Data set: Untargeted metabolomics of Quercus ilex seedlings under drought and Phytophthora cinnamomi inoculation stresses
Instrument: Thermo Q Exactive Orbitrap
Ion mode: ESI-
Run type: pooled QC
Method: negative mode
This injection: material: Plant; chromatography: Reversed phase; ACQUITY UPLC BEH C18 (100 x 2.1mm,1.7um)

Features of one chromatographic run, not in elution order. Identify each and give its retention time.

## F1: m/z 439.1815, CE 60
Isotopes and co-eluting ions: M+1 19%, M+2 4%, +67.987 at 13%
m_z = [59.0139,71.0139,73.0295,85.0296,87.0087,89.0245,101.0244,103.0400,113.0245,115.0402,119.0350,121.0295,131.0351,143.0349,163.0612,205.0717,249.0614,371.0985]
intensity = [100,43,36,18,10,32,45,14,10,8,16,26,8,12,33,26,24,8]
ann = ["C2H3O2-","C3H3O2-","C3H5O2-","C4H5O2-","C3H3O3-","C3H5O3-","C4H5O3-","C4H7O3-","C5H5O3-","C5H7O3-","C4H7O4-","C7H5O2-","C5H7O4-","C6H7O4-","C6H11O5-","C8H13O6-","C9H13O8-",""]
What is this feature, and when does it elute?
The ion is C18H31O12-. (p = 1.00). tR 5.0 min.

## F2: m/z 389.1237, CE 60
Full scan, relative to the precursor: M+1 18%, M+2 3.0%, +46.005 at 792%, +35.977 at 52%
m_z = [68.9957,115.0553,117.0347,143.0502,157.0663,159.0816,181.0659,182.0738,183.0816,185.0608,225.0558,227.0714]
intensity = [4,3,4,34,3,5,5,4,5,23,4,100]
ann = ["","","","C10H7O-","C11H9O-","C11H11O-","C13H9O-","","C13H11O-","C12H9O2-","C14H9O3-","C14H11O3-"]
Annotation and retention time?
Putatively Piceid (C20H22O8, [M-H]-): OCC1OC(Oc2cc(O)cc(C=Cc3ccc(O)cc3)c2)C(O)C(O)C1O A positional isomer or stereoisomer could give the same spectrum. tR 5.1 min.

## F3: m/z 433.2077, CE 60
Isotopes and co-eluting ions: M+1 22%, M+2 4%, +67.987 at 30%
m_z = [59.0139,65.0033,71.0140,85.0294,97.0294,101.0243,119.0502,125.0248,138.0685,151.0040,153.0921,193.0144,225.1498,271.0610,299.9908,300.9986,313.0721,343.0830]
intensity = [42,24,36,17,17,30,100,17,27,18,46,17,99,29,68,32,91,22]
ann = ["C2H3O2-","C4HO-","C3H3O2-","C4H5O2-","C5H5O2-","C4H5O3-","C8H7O-","C6H5O3-","C8H10O2-•","","C9H13O2-","C9H5O5-","C13H21O3-","","","","",""]
Identity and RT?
Ion C20H33O10-, likely [M+HCOO]- of C19H32O8; structure open. (p = 0.96). tR 5.3 min.

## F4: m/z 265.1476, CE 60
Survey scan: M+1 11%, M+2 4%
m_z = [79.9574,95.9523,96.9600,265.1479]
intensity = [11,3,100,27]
ann = ["","","HO4S-","C12H25O4S- (precursor)"]
Which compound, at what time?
[M-H]- of C12H26O4S: Dodecyl sulfate, CCCCCCCCCCCCOS(=O)(=O)O, or an isomer much like it. Likely class: Organic sulfuric acids and derivatives. (p = 0.91). tR 9.9 min.
Possible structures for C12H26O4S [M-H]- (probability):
- Dodecyl sulfate, CCCCCCCCCCCCOS(=O)(=O)O (91%)
- other (9%)

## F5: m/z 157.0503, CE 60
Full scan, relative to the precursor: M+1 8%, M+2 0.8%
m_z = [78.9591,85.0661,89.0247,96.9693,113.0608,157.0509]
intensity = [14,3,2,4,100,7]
ann = ["","","","","C6H9O2- loss of CO2","C7H9O4- (precursor)"]
Identity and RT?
Ion C7H9O4-, likely [M-H]- of C7H10O4; structure open. (p = 0.99). tR 5.4 min.

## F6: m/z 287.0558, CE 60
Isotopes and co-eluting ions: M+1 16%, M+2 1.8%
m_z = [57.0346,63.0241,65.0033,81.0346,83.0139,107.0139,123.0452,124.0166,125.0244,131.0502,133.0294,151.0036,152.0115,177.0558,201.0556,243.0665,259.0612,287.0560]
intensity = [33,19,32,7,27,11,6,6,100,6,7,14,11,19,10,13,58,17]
ann = ["C3H5O-","C5H3-","C4HO-","C5H5O-","C4H3O2-","","C7H7O2-","","C6H5O3-","C9H7O-","C8H5O2-","","C7H4O4-•","","C12H9O3- loss of C3H2O3","C14H11O4- loss of CO2","C14H11O5- loss of CO","C15H11O6- (precursor)"]
Which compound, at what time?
Dihydrokaempferol, C15H12O6, [M-H]-, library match (level 2). SMILES O=C1c2c(O)cc(O)cc2OC(c2ccc(O)cc2)C1O A positional isomer or stereoisomer could give the same spectrum. tR 5.7 min.

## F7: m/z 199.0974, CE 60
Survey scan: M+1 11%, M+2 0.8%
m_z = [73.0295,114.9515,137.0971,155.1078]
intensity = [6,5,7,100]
ann = ["C3H5O2-","","C9H13O- loss of CH2O3","C9H15O2- loss of CO2"]
Which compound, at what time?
Ion C10H15O4-, likely [M-H]- of C10H16O4; structure open. (p = 0.99). tR 6.7 min.
Possible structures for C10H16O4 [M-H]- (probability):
- 2,7-dimethyloct-4-enedioic acid, CC(CC=CCC(C)C(=O)O)C(=O)O (19%)
- 2,6R-Dimethyl-2E-octen-1,8-dioic acid, CC(=CCCC(C)CC(=O)O)C(=O)O (6%)
- 2,4,6-trimethylhept-2-enedioic acid, CC(=CC(C)CC(C)C(=O)O)C(=O)O (3%)
- other (72%)

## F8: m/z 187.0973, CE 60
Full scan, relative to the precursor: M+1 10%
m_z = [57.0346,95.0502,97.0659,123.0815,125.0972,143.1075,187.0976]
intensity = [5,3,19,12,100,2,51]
ann = ["C3H5O-","C6H7O- loss of C3H8O3","C6H9O- loss of C3H6O3","C8H11O- loss of CH2O2 + H2O","C8H13O- loss of CH2O3","C8H15O2- loss of CO2","C9H15O4- (precursor)"]
What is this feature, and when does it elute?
Putatively Azelaic acid (C9H16O4, [M-H]-): O=C(O)CCCCCCCC(=O)O In shorthand, FA 9:1;O2. Stereochemistry is not determined. (Fatty Acyls). tR 6.4 min.

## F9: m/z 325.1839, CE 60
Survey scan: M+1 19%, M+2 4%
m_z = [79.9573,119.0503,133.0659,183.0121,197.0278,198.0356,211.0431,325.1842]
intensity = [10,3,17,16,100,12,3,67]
ann = ["","","C9H9O-","C8H7O3S-","C9H9O3S-","C9H10O3S-•","","C18H29O3S- (precursor)"]
Identity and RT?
The ion is C18H29O3S-. Likely class: Benzene and substituted derivatives. (p = 1.00). tR 10.2 min.

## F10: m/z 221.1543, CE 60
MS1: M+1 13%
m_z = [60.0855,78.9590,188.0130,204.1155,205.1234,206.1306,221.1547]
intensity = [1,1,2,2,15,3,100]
ann = ["","","","","C13H17O2- loss of CH4","C13H18O2-•","C14H21O2- (precursor)"]
Annotation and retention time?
Ion C14H21O2-, likely [M-H]- of C14H22O2; structure open. (p = 0.95). tR 9.6 min.
Possible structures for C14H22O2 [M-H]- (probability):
- 2,5-Di-tert-butylhydroquinone, CC(C)(C)c1cc(O)c(C(C)(C)C)cc1O (21%)
- 2,6-Di-tert-butylhydroquinone, CC(C)(C)c1cc(O)cc(C(C)(C)C)c1O (9%)
- other (70%)

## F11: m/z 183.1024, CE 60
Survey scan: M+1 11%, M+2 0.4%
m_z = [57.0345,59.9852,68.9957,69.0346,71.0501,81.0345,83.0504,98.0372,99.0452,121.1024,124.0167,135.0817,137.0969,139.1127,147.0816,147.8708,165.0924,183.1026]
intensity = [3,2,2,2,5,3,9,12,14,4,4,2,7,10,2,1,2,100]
ann = ["C3H5O-","","","C4H5O-","C4H7O-","C5H5O-","C5H7O-","","C5H7O2- loss of C5H8O","C9H13- loss of CH2O3","","C9H11O- loss of CH4O2","C9H13O- loss of CH2O2","C9H15O- loss of CO2","C10H11O- loss of 2 H2O","","C10H13O2- loss of H2O","C10H15O3- (precursor)"]
Annotation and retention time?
The ion is C10H15O3-. (p = 1.00). tR 6.3 min.
